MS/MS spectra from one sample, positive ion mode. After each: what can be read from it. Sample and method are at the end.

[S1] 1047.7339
(184.0733,999) <C5H15NO4P+>; (104.1076,928) <C5H14NO+>; (524.3712,705); (506.3605,161); (86.0973,87) <C5H12N+>; (82.8774,31).
Assignment: Composition C52H109N2O14P2+; not identified further. Likely class: Glycerophospholipids. Estimated probability 0.99. Retention time: 1.8 min. Collision energy 30.

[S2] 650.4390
(184.0735,999) <C5H15NO4P+>; (86.0971,118) <C5H12N+>; (209.8721,83); (305.1629,77); (125.0007,74) <C2H6O4P+>; (186.0938,64); (126.9589,61) <C4O3P+>; (57.0429,52).
Assignment: [M]+ of PC 25:1;O, C33H65NO9P. Estimated probability 0.95. Retention time: 2.2 min. Collision energy 30.

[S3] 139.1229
(139.1231,999) <C8H15N2+ (precursor)>; (110.0845,53); (83.0614,28) <C4H7N2+ (loss of C4H8)>; (109.0771,11) <C6H9N2+ (loss of C2H6)>; (96.0690,6); (124.0998,5).
Assignment: C8H15N2+; most likely C8H14N2 as [M+H]+. No structure assigned. Estimated probability 0.81. Retention time: 1.7 min. Collision energy 30.

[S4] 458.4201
(88.1129,999) <C5H14N+>; (137.8564,41); (256.9556,33); (364.3260,33).
Assignment: Composition C27H56NO4+; not identified further. Estimated probability 0.92. Retention time: 2.3 min. Collision energy 30.

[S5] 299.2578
(81.0709,999) <C6H9+>; (95.0863,898) <C7H11+>; (109.1018,844) <C8H13+>; (83.0862,732) <C6H11+>; (57.0709,628) <C4H9+>; (123.1169,624) <C9H15+>; (69.0707,597) <C5H9+>; (106.9455,576); (188.1609,573); (94.0220,503).
Assignment: Composition C18H35O3+; not identified further. Estimated probability 0.98. Retention time: 2.0 min. Collision energy 30.

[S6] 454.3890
(85.0293,999) <C4H5O2+>; (454.3901,460) <C27H52NO4+ (precursor)>; (60.0818,125) <C3H10N+>; (144.1019,34).
Assignment: Composition C27H52NO4+; not identified further. Estimated probability 1.00. Retention time: 1.7 min. Collision energy 30.

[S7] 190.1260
(190.1259,999) <C9H20NOS+ (precursor)>; (57.0709,405) <C4H9+>; (134.0639,140) <C5H12NOS+ (loss of C4H8)>; (52.0149,92).
Assignment: Composition C9H20NOS+; not identified further. Estimated probability 0.97. Retention time: 1.9 min. Collision energy 30.

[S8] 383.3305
(383.3311,999) <C27H43O+ (precursor)>; (81.0707,136) <C6H9+>; (157.1015,54) <C12H13+>; (365.3229,35) <C27H41+ (loss of H2O)>; (159.1170,33) <C12H15+>; (111.1169,32) <C8H15+>; (95.0862,32) <C7H11+>; (107.0861,31) <C8H11+>; (340.3145,30) <C25H40+•>; (67.0550,25) <C5H7+>; (125.0975,22) <C8H13O+>.
Assignment: Composition C27H43O+; not identified further. Likely class: Steroids and steroid derivatives. Estimated probability 0.99. Retention time: 2.3 min. Collision energy 30.

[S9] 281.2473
(95.0863,999) <C7H11+>; (69.0706,888) <C5H9+>; (97.1018,828) <C7H13+>; (83.0864,808) <C6H11+>; (273.9168,598); (109.1020,476) <C8H13+>; (60.0634,471); (111.1169,471) <C8H15+>; (273.8533,447); (165.1291,447) <C11H17O+>; (57.0707,437) <C4H9+>; (133.1008,428); (55.0553,404) <C4H7+>; (71.9498,374).
Assignment: Composition C18H33O2+; not identified further. Estimated probability 1.00. Retention time: 2.0 min. Collision energy 30.

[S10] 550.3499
(184.0732,999) <C9H12O4+•>; (159.0657,980) <C7H11O4+>; (85.0292,627) <C4H5O2+>; (409.3318,388) <C25H45O4+>; (392.2925,283); (314.0637,184); (364.0539,179); (442.0656,170); (97.9935,156).
Assignment: Composition C27H53NO8P+; not identified further. Estimated probability 0.96. Retention time: 1.9 min. Collision energy 30.

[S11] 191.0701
(149.0236,999) <C8H5O3+ (loss of C3H6)>.
Assignment: Composition C11H11O3+; not identified further. Estimated probability 0.99. Retention time: 2.3 min. Collision energy 30.
Possible structures for C11H12O4 [M+H-H2O]+ (probability): 2-propoxycarbonylbenzoic acid, CCCOC(=O)c1ccccc1C(=O)O: 0.40; not listed: 0.60

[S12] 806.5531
(184.0734,999) <C5H15NO4P+>; (86.0972,68) <C5H12N+>.
Assignment: Composition C42H81NO11P+; not identified further. Estimated probability 0.96. Retention time: 1.9 min. Collision energy 30.

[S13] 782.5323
(184.0735,999); (67.0551,137) <C5H7+>; (81.0706,120) <C6H9+>; (155.0842,94); (599.4592,90) <C36H65NaO3P+>; (79.0554,87) <C6H7+>; (205.8377,80); (99.0809,78) <C6H11O+>; (131.0864,77) <C10H11+>; (93.0706,77) <C7H9+>; (57.0708,73) <C4H9+>; (176.9679,72); (109.1013,70) <C8H13+>; (86.0974,65) <C5H12N+>.
Assignment: Composition C41H78NNaO9P+; not identified further. Another ion of the same compound would help confirm this. Estimated probability 0.97. Retention time: 2.4 min. Collision energy 30.

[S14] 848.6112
(184.0735,999) <C5H15NO4P+>; (86.0972,48) <C5H12N+>.
Assignment: C49H87NO8P+; most likely C49H86NO8P as [M+H]+. No structure assigned. Estimated probability 0.98. Retention time: 2.0 min. Collision energy 30.

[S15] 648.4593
(184.0737,999) <C5H15NO4P+>; (86.0969,112) <C5H12N+>; (307.9767,57); (133.8758,54); (67.0329,51).
Assignment: [M+H]+ of PC 26:1, C34H66NO8P (rule-based lipid annotation). Retention time: 2.2 min. Collision energy 30.

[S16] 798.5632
(184.0736,999); (86.0973,83) <C5H12N+>.
Assignment: Composition C42H82NNaO9P+; not identified further. Likely class: Glycerophospholipids. Another ion of the same compound would help confirm this. Estimated probability 0.92. Retention time: 2.3 min. Collision energy 30.

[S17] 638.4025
(89.0607,999) <C4H9O2+>; (453.3954,421) <C28H53O4+>; (113.0966,411) <C7H13O+>; (133.0866,314) <C6H13O3+>; (83.0864,313) <C6H11+>; (85.1017,306) <C6H13+>; (97.1017,265) <C7H13+>; (71.0864,247) <C5H11+>; (425.2035,230); (111.1172,214) <C8H15+>; (276.1120,211); (113.9680,207).
Assignment: Lipid: PS 25:0 (C31H60NO10P, [M+H]+). Retention time: 2.0 min. Collision energy 30.

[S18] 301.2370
(129.0549,999) <C6H9O3+>; (111.0448,393) <C6H7O2+>; (101.0606,384) <C5H9O2+>; (147.0654,379) <C6H11O4+>; (71.0864,165) <C5H11+>; (171.1015,153) <C9H15O3+>; (57.0708,113) <C4H9+>; (93.9213,59); (242.3047,57); (55.0551,57) <C4H7+>; (140.9783,54); (129.0213,52); (80.0828,52).
Assignment: C17H33O4+; most likely C17H32O4 as [M+H]+. No structure assigned. Likely class: Fatty Acyls. Estimated probability 0.99. Retention time: 2.3 min. Collision energy 30.
Possible structures for C17H32O4 [M+H]+ (probability): 6-O-octan-2-yl 1-O-propyl hexanedioate, CCCCCCC(C)OC(=O)CCCCC(=O)OCCC: 0.09; 6-O-(2-ethylhexyl) 1-O-propyl hexanedioate, CCCCC(CC)COC(=O)CCCCC(=O)OCCC: 0.08; 6-O-octyl 1-O-propyl hexanedioate, CCCCCCCCOC(=O)CCCCC(=O)OCCC: 0.05; not listed: 0.78

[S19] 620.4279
(184.0736,999) <C5H15NO4P+>; (229.1440,606) <C12H21O4+>; (211.1331,302) <C12H19O3+>; (95.0865,242) <C7H11+>; (137.0960,168) <C9H13O+>; (109.1023,162) <C8H13+>; (294.3167,146) <C20H40N+>; (67.0551,135) <C5H7+>; (458.3498,132); (410.7806,131); (208.2490,122); (567.9001,119); (114.0464,100).
Assignment: Lipid: PC 24:1 (C32H62NO8P, [M+H]+). Only the total of carbons and double bonds is known. Retention time: 2.1 min. Collision energy 30.

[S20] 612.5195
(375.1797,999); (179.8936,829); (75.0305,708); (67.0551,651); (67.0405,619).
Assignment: Unknown. Retention time: 1.9 min. Collision energy 30.

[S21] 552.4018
(184.0735,999) <C5H15NO4P+>; (104.1076,801) <C5H14NO+>; (411.3469,472); (99.0810,164) <C6H11O+>; (71.0864,137) <C5H11+>; (86.0973,119) <C5H12N+>; (552.4021,103) <C28H59NO7P+ (precursor)>; (534.3928,82) <C28H57NO6P+ (loss of H2O)>; (57.0709,59) <C4H9+>; (392.8411,47); (107.8706,47); (95.0860,44) <C7H11+>; (83.0862,42) <C6H11+>; (94.1309,39).
Assignment: Level 3: LPC 20:0 | C28H58NO7P | [M+H]+. Retention time: 2.0 min. Collision energy 30.

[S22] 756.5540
(184.0735,999) <C5H15NO4P+>; (86.0973,85) <C5H12N+>.
Assignment: Lipid: PC 34:3 (C42H78NO8P, [M+H]+). Retention time: 2.3 min. Collision energy 30.

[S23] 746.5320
(184.0735,999) <C5H15NO4P+>; (86.0972,82) <C5H12N+>.
Assignment: [M+H]+ of PC 32:2;O, C40H76NO9P. Estimated probability 0.96. Retention time: 2.3 min. Collision energy 30.

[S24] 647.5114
(184.0736,999) <C5H15NO4P+>; (86.0973,59) <C5H12N+>; (125.0003,32).
Assignment: sphingomyelin; SM 30:1;O2; C35H71N2O6P; [M+H]+. Only the total of carbons and double bonds is known. Retention time: 2.3 min. Collision energy 30.

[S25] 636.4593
(184.0735,999) <C5H15NO4P+>; (86.0972,44) <C5H12N+>.
Assignment: Fragments are those of a phosphatidylcholine. Mass fits PC 25:0, C33H66NO8P, as [M+H]+. Sum composition; the individual chains are not resolved. Retention time: 2.3 min. Collision energy 30.

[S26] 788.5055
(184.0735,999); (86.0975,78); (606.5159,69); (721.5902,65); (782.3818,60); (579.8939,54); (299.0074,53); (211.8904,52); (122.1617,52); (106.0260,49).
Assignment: Unassigned. Retention time: 1.8 min. Collision energy 30.

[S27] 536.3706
(145.0860,999) <C7H13O3+>; (71.0500,250) <C4H7O+>; (392.2924,149); (89.0605,136); (294.3155,126); (299.0610,124); (57.0345,65) <C3H5O+>; (426.2373,62); (76.9570,59).
Assignment: Composition C27H55NO7P+; not identified further. Estimated probability 0.98. Retention time: 2.2 min. Collision energy 30.

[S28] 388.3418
(129.0550,999) <C6H9O3+>; (147.0654,527) <C6H11O4+>; (111.0447,317) <C6H7O2+>; (101.0604,254) <C5H9O2+>; (71.0865,211) <C5H11+>; (57.0709,127) <C4H9+>.
Assignment: Composition C22H46NO4+; not identified further. Likely class: Fatty Acyls. Estimated probability 1.00. Retention time: 2.3 min. Collision energy 30.

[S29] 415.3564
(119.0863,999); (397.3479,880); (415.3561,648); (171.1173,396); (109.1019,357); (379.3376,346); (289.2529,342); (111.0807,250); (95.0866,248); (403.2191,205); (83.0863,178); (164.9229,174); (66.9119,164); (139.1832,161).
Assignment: No confident match or formula. Retention time: 2.2 min. Collision energy 30.

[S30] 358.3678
(358.3681,999) <C22H48NO2+ (precursor)>; (88.0766,39); (340.3575,38); (106.0869,33); (70.0659,9); (57.0708,8) <C4H9+>; (71.0863,5) <C5H11+>.
Assignment: Composition C22H48NO2+; not identified further. Estimated probability 1.00. Retention time: 2.0 min. Collision energy 30.

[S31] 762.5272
(184.0735,999) <C5H15NO4P+>; (86.0972,73) <C5H12N+>; (124.9997,44) <C2H6O4P+>; (93.0240,42); (211.7789,39); (378.3299,38); (113.0229,34).
Assignment: C40H77NO10P+; most likely C40H76NO10P as [M+H]+. No structure assigned. Estimated probability 0.95. Retention time: 1.9 min. Collision energy 30.

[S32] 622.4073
(184.0735,999) <C5H15NO4P+>; (86.0973,66) <C5H12N+>.
Assignment: C31H61NO9P+; most likely C31H61NO9P as [M]+. No structure assigned. Likely class: Glycerophospholipids. Estimated probability 0.96. Retention time: 1.8 min. Collision energy 30.

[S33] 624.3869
(439.3797,999) <C27H51O4+>; (99.0811,725) <C6H11O+>; (71.0864,581) <C5H11+>; (57.0708,193) <C4H9+>; (95.0860,184) <C7H11+>; (109.1016,132) <C8H13+>; (85.1018,119) <C6H13+>; (341.3029,94); (83.0863,91) <C6H11+>; (123.1170,86) <C9H15+>; (306.9114,84); (267.2687,83) <C18H35O+>; (315.9872,76); (132.8753,73).
Assignment: PS 24:0, C30H58NO10P, [M+H]+; phosphatidylserine by its class-specific fragments. Retention time: 1.9 min. Collision energy 30.

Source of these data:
Species: Homo sapiens
MS platform: Thermo Q Exactive Orbitrap
Study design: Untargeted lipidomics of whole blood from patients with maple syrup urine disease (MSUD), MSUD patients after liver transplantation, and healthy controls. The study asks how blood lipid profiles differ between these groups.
Material: whole blood
Method: reversed-phase C18, positive mode
Extract: methanol
Clinical group: healthy control
This injection: disease state: Healthy control
Project: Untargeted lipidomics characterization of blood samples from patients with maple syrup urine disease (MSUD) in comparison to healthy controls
